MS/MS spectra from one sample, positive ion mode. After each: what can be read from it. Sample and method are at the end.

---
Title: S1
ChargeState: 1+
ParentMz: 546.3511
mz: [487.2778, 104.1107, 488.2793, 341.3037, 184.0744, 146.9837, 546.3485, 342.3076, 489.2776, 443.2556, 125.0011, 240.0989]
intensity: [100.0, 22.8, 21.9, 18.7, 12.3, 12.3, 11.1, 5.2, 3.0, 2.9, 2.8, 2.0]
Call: Level 3: C26H54NO7P | [M+Na]+ | LPC 18:0 or isomer. The spectrum gives chain length, not branching or attachment site. Compound class: lysophosphatidylcholine. Elutes at 7.4 min.
Fragment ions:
- 546.3485 C26H54NNaO7P+ (precursor)
- 487.2778 C23H45NaO7P+ loss of C3H9N
- 341.3037 C21H41O3+
- 146.9837 C4H4O4P+

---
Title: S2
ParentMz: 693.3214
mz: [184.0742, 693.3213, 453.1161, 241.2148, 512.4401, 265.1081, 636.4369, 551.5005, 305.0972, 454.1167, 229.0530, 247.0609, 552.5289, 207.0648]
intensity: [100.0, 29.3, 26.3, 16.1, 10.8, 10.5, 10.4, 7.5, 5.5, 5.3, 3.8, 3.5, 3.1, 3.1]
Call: Unassigned. Elutes at 9.0 min.

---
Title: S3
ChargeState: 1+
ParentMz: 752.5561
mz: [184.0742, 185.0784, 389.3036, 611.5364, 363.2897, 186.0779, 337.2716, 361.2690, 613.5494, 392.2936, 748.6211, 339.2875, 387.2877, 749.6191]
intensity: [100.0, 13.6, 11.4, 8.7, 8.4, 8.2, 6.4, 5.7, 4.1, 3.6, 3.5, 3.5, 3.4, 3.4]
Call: The ion is C43H79NO7P+. Likely class: Glycerophospholipids. Estimated probability 0.98. Elutes at 9.2 min.
Fragment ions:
- 611.5364 C41H71O3+
- 389.3036 C25H41O3+
- 363.2897 C23H39O3+
- 337.2716 C21H37O3+

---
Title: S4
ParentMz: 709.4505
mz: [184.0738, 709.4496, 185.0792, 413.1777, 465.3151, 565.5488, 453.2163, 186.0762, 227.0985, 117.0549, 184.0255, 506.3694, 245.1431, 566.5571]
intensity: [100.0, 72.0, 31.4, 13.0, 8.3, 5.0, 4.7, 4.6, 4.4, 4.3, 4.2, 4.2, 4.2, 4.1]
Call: Unknown. Elutes at 9.9 min.

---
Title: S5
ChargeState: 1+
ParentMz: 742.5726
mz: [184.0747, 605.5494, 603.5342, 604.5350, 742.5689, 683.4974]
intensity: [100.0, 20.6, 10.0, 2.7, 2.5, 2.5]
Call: Likely formula C42H80NO7P ([M+H]+, ion C42H81NO7P+). Likely class: Glycerophospholipids. Estimated probability 0.94. Elutes at 9.9 min.
Fragment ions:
- 742.5689 C42H81NO7P+ (precursor)
- 605.5494 C39H73O4+
- 603.5342 C39H71O4+

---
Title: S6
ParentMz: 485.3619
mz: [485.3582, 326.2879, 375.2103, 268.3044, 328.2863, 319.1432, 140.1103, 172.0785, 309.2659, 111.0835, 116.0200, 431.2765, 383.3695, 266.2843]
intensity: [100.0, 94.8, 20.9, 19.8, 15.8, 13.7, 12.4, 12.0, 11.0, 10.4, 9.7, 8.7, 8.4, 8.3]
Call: Unknown. Elutes at 10.0 min.

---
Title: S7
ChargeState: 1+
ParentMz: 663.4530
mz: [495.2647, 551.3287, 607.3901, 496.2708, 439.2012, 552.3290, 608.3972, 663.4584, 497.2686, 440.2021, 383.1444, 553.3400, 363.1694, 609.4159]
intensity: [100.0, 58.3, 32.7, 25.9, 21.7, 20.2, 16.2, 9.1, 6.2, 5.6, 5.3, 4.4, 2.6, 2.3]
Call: Neutral formula C42H63O4P ([M+H]+); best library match Tris(2,4-di-tert-butylphenyl)phosphate, SMILES CC(C)(C)c1cc(C(C)(C)C)ccc1OP(=O)(Oc1ccc(C(C)(C)C)cc1C(C)(C)C)Oc1ccc(C(C)(C)C)cc1C(C)(C)C. Compound class: Organic acids and derivatives > Organic phosphoric acids and derivatives. Elutes at 13.0 min.
Fragment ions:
- 663.4584 C42H64O4P+ (precursor)
- 607.3901 C38H56O4P+ loss of C4H8
- 551.3287 C34H48O4P+
- 495.2647 C30H40O4P+
- 439.2012 C26H32O4P+

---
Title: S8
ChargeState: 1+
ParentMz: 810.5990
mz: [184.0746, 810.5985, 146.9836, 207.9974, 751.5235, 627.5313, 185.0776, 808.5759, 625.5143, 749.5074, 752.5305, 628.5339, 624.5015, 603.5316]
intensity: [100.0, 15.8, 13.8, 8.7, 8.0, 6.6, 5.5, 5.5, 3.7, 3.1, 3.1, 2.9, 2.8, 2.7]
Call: The ion is C44H86NNaO8P+. Likely class: Glycerophospholipids. Estimated probability 0.95. Elutes at 13.1 min.
Fragment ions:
- 810.5985 C44H86NNaO8P+ (precursor)
- 751.5235 C41H77NaO8P+ loss of C3H9N
- 207.9974 C3H8NNaO6P+
- 146.9836 C4H4O4P+

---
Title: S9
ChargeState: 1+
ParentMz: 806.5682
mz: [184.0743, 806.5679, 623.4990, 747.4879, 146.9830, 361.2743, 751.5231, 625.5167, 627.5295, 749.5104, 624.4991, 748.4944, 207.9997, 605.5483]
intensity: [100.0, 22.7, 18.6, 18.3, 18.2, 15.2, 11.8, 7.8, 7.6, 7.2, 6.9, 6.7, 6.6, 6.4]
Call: Likely formula C46H80NO8P ([M+H]+, ion C46H81NO8P+). Likely class: Glycerophospholipids. Estimated probability 0.91. Elutes at 13.2 min.
Fragment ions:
- 806.5679 C46H81NO8P+ (precursor)
- 751.5231 C43H76O8P+ loss of C3H5N
- 749.5104 C43H74O8P+ loss of C3H7N
- 748.4944 C42H71NO8P+ loss of C4H10
- 605.5483 C39H73O4+
- 361.2743 C23H37O3+
- 207.9997 C5H7NO6P+

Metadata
Organism or sample type: Homo sapiens
MS platform: maXis
Study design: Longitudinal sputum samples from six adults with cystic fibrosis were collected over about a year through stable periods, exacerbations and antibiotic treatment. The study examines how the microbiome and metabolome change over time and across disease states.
Run details: extract: ethyl acetate and methanol; material: sputum; clinical group: cystic fibrosis; method: Bruker maXis Impact II, C18 reversed-phase LC-MS/MS
Dataset: Longitudinal CF Sputum Samples
Keywords: Cystic Fibrosis
Accession: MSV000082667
